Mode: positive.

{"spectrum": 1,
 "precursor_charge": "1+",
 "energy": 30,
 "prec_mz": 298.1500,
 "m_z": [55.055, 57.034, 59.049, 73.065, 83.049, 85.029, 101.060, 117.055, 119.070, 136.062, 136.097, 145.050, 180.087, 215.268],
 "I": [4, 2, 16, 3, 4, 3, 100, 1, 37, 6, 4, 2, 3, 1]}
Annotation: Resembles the [M+NH4]+ spectrum of 2-methylidene-4-[(2R,3R,4S,5S,6R)-3,4,5-trihydroxy-6-(hydroxymethyl)oxan-2-yl]oxybutanoic acid (C=C(CCOC1OC(CO)C(O)C(O)C1O)C(=O)O, m/z 296.1340); the precursor differs by +H2. That gives C11H20O8 ([M+NH4]+). Treat the relationship as a lead only. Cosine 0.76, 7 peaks. Retention 4.6 min.
Assigned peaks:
  145.050 C6H9O4+
  136.097 C5H14NO3+
  119.070 C5H11O3+
  117.055 C5H9O3+
  101.060 C5H9O2+
  85.029 C4H5O2+
  83.049 C5H7O+
  73.065 C4H9O+
  59.049 C3H7O+
  55.055 C4H7+

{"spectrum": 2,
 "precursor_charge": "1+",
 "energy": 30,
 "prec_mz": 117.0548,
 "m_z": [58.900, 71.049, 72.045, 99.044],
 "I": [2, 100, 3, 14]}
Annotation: The ion is C5H9O3+. Retention 4.6 min.
Candidates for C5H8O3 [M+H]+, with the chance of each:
  Levulinic acid, CC(=O)CCC(=O)O 0.16
  4-methyloxetane-2-carboxylic acid, CC1CC(C(=O)O)O1 0.08
  2-hydroxy-5-methyloxolan-3-one, CC1CC(=O)C(O)O1 0.04
  4-hydroxy-5-methyloxolan-3-one, CC1OCC(=O)C1O 0.03
  4-hydroxy-3,4-dimethyloxetan-2-one, CC1C(=O)OC1(C)O 0.03
  other 0.66
Assigned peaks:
  99.044 C5H7O2+
  71.049 C4H7O+

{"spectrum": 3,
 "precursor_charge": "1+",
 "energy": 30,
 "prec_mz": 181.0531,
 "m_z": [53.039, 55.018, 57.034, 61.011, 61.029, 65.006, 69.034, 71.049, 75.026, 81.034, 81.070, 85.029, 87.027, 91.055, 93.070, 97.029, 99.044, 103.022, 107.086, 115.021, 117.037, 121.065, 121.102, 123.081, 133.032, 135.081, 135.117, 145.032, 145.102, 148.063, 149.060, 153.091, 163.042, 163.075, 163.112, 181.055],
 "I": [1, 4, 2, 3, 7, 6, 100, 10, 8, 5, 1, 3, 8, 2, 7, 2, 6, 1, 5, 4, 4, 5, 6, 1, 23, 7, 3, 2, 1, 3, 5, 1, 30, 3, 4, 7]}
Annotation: Ion C6H13O4S+, likely [M+H]+ of C6H12O4S; structure open. Retention 4.6 min.
Candidates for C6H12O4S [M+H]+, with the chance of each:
  C[S+]([O-])C=CC(O)C(O)CO (in silico) 0.07
  5-(hydroxymethyl)-3-methylsulfanyloxolane-2,4-diol, CSC1C(O)OC(CO)C1O 0.04
  2-(hydroxymethyl)-4-methylsulfanyloxolane-3,4-diol, CSC1(O)COC(CO)C1O 0.03
  other 0.86
Assigned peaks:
  181.055 C6H13O4S+ (precursor)
  163.042 C6H11O3S+
  133.032 C5H9O2S+
  117.037 C5H9OS+
  115.021 C5H7OS+
  99.044 C5H7O2+
  87.027 C4H7S+
  81.034 C5H5O+
  75.026 C3H7S+
  71.049 C4H7O+
  69.034 C4H5O+
  65.006 CH5OS+
  61.029 C2H5O2+
  55.018 C3H3O+

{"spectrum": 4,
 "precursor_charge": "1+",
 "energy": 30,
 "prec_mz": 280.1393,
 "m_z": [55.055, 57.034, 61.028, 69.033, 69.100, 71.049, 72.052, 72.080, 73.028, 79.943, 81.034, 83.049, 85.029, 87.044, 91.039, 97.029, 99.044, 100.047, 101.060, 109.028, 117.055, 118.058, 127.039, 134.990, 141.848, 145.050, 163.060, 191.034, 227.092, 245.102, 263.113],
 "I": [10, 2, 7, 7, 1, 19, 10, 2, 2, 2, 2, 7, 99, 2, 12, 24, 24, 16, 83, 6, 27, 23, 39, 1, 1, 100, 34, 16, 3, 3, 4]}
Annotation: Ion C11H22NO7+, likely [M+NH4]+ of C11H18O7; structure open. Retention 4.6 min.
Assigned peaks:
  163.060 C6H11O5+
  145.050 C6H9O4+
  127.039 C6H7O3+
  117.055 C5H9O3+
  109.028 C6H5O2+
  101.060 C5H9O2+
  99.044 C5H7O2+
  97.029 C5H5O2+
  91.039 C3H7O3+
  85.029 C4H5O2+
  83.049 C5H7O+
  71.049 C4H7O+
  69.033 C4H5O+
  61.028 C2H5O2+
  55.055 C4H7+

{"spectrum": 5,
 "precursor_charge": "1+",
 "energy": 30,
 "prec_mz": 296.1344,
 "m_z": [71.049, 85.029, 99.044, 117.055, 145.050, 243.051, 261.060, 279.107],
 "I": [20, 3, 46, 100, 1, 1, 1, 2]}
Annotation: The ion is C11H22NO8+. Retention 4.6 min.
Assigned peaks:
  117.055 C5H9O3+
  99.044 C5H7O2+
  71.049 C4H7O+

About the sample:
Organism: Arabidopsis thaliana
Instrument: Thermo Q Exactive HF hybrid Orbitrap
This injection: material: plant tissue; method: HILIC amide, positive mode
Title: Arabidopsis Nit1 knockout metabolomics
